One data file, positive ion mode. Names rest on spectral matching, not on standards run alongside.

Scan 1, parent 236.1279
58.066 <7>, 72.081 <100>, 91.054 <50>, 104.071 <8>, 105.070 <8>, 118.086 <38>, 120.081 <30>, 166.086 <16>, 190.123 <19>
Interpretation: [M+H]+ of C13H17NO3; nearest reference C(C)(C)C(NC(=O)Cc1ccccc1)C(=O)O, or a close isomer. tR 2.6 min.
Fragment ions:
- m/z 72.081 C4H10N+ (C9H8O3 lost)
- m/z 91.054 C7H7+ (C6H11NO3 lost)
- m/z 118.086 C5H12NO2+ (C8H6O lost)
- m/z 190.123 C12H16NO+ (CH2O2 lost)

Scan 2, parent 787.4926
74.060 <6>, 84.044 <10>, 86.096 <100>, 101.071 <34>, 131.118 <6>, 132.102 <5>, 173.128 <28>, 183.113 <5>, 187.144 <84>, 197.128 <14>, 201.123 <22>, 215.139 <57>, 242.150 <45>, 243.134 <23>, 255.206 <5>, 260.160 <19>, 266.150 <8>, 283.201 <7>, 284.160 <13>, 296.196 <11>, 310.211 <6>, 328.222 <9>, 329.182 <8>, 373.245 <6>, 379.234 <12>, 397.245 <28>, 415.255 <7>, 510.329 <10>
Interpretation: Likely formula C36H66N8O11 ([M+H]+, ion C36H67N8O11+). Class: Carboxylic acids and derivatives. Confidence 0.96. tR 2.6 min.
Fragment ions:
- m/z 74.060 C3H8NO+
- m/z 84.044 C4H6NO+
- m/z 86.096 C5H12N+
- m/z 101.071 C4H9N2O+
- m/z 131.118 C6H15N2O+
- m/z 132.102 C6H14NO2+
- m/z 173.128 C8H17N2O2+
- m/z 183.113 C9H15N2O2+
- m/z 187.144 C9H19N2O2+
- m/z 197.128 C10H17N2O2+
- m/z 201.123 C9H17N2O3+
- m/z 215.139 C10H19N2O3+
- m/z 242.150 C11H20N3O3+
- m/z 243.134 C11H19N2O4+
- m/z 255.206 C14H27N2O2+
- m/z 260.160 C11H22N3O4+
- m/z 266.150 C13H20N3O3+
- m/z 283.201 C15H27N2O3+
- m/z 284.160 C13H22N3O4+
- m/z 296.196 C15H26N3O3+
- m/z 328.222 C16H30N3O4+

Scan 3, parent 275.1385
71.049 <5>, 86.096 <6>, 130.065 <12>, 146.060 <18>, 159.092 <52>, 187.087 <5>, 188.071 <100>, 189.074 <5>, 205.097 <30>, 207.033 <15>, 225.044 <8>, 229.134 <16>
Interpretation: Likely formula C15H18N2O3 ([M+H]+, ion C15H19N2O3+). Confidence 0.97. tR 2.6 min.
Possible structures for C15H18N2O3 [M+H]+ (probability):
- 3-(1H-indol-3-yl)-2-(2-methylpropanamido)propanoic acid, CC(C)C(=O)NC(Cc1c[nH]c2ccccc12)C(=O)O: 0.07
- C4:0 N-Acyl Tryptophan, CCCC(=O)NC(Cc1c[nH]c2ccccc12)C(=O)O (in silico): 0.05
- other: 0.88
Fragment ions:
- m/z 71.049 C4H7O+
- m/z 86.096 C5H12N+ (C10H7NO3 lost)
- m/z 130.065 C9H8N+ (C6H11NO3 lost)
- m/z 146.060 C9H8NO+ (C6H11NO2 lost)
- m/z 159.092 C10H11N2+ (C5H8O3 lost)
- m/z 187.087 C11H11N2O+ (C4H8O2 lost)
- m/z 188.071 C11H10NO2+ (C4H9NO lost)
- m/z 205.097 C11H13N2O2+ (C4H6O lost)
- m/z 229.134 C14H17N2O+ (CH2O2 lost)

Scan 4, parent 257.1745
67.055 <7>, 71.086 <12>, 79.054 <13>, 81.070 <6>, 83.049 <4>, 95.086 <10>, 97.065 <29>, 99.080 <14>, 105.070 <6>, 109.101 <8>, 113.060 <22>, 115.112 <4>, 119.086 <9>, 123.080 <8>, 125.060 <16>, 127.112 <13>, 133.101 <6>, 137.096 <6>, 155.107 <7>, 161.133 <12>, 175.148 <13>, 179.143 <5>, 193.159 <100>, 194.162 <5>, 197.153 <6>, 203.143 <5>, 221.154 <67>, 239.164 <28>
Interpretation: Composition C14H25O4+; not identified further. Confidence 1.00. tR 2.7 min.
Fragment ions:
- m/z 67.055 C5H7+ (C9H18O4 lost)
- m/z 71.086 C5H11+ (C9H14O4 lost)
- m/z 79.054 C6H7+ (C8H18O4 lost)
- m/z 81.070 C6H9+ (C8H16O4 lost)
- m/z 83.049 C5H7O+ (C9H18O3 lost)
- m/z 95.086 C7H11+ (C7H14O4 lost)
- m/z 97.065 C6H9O+ (C8H16O3 lost)
- m/z 99.080 C6H11O+ (C8H14O3 lost)
- m/z 105.070 C8H9+ (C6H16O4 lost)
- m/z 109.101 C8H13+ (C6H12O4 lost)
- m/z 113.060 C6H9O2+ (C8H16O2 lost)
- m/z 115.112 C7H15O+ (C7H10O3 lost)
- m/z 119.086 C9H11+ (C5H14O4 lost)
- m/z 123.080 C8H11O+ (C6H14O3 lost)
- m/z 125.060 C7H9O2+ (C7H16O2 lost)
- m/z 127.112 C8H15O+ (C6H10O3 lost)
- m/z 133.101 C10H13+ (C4H12O4 lost)
- m/z 137.096 C9H13O+ (C5H12O3 lost)
- m/z 155.107 C9H15O2+ (C5H10O2 lost)
- m/z 161.133 C12H17+ (C2H8O4 lost)
- m/z 175.148 C13H19+ (CH6O4 lost)
- m/z 179.143 C12H19O+ (C2H6O3 lost)
- m/z 193.159 C13H21O+ (CH2O2 + H2O lost)
- m/z 197.153 C12H21O2+ (C2H4O2 lost)
- m/z 203.143 C14H19O+ (3 H2O lost)
- m/z 221.154 C14H21O2+ (2 H2O lost)
- m/z 239.164 C14H23O3+ (H2O lost)

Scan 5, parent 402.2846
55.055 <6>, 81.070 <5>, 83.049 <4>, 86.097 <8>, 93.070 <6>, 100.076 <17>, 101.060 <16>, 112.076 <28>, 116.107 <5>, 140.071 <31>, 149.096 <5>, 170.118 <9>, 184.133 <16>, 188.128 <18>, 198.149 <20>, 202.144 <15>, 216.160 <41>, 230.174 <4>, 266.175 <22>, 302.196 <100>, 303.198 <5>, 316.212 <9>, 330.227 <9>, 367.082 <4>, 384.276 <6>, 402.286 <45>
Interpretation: Best ion formula, uncertain: C21H40NO6+. Confidence 0.67. tR 2.7 min.
Fragment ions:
- m/z 55.055 C4H7+
- m/z 81.070 C6H9+
- m/z 83.049 C5H7O+
- m/z 86.097 C5H12N+
- m/z 93.070 C7H9+
- m/z 100.076 C5H10NO+
- m/z 101.060 C5H9O2+
- m/z 112.076 C6H10NO+
- m/z 116.107 C6H14NO+
- m/z 140.071 C7H10NO2+
- m/z 149.096 C10H13O+
- m/z 170.118 C9H16NO2+
- m/z 184.133 C10H18NO2+
- m/z 188.128 C9H18NO3+
- m/z 198.149 C11H20NO2+
- m/z 202.144 C10H20NO3+
- m/z 216.160 C11H22NO3+ (C10H18O3 lost)
- m/z 230.174 C12H24NO3+ (C9H16O3 lost)
- m/z 302.196 C15H28NO5+ (C6H12O lost)
- m/z 316.212 C16H30NO5+ (C5H10O lost)
- m/z 330.227 C17H32NO5+ (C4H8O lost)
- m/z 384.276 C21H38NO5+ (H2O lost)
- m/z 402.286 C21H40NO6+ (precursor)

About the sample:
Source given for the study: environmental samples
Instrument: Q Exactive
Preparation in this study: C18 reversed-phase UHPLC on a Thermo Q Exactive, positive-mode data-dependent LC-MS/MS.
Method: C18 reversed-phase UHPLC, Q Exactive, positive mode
Project: EMP 500 Metabolomics
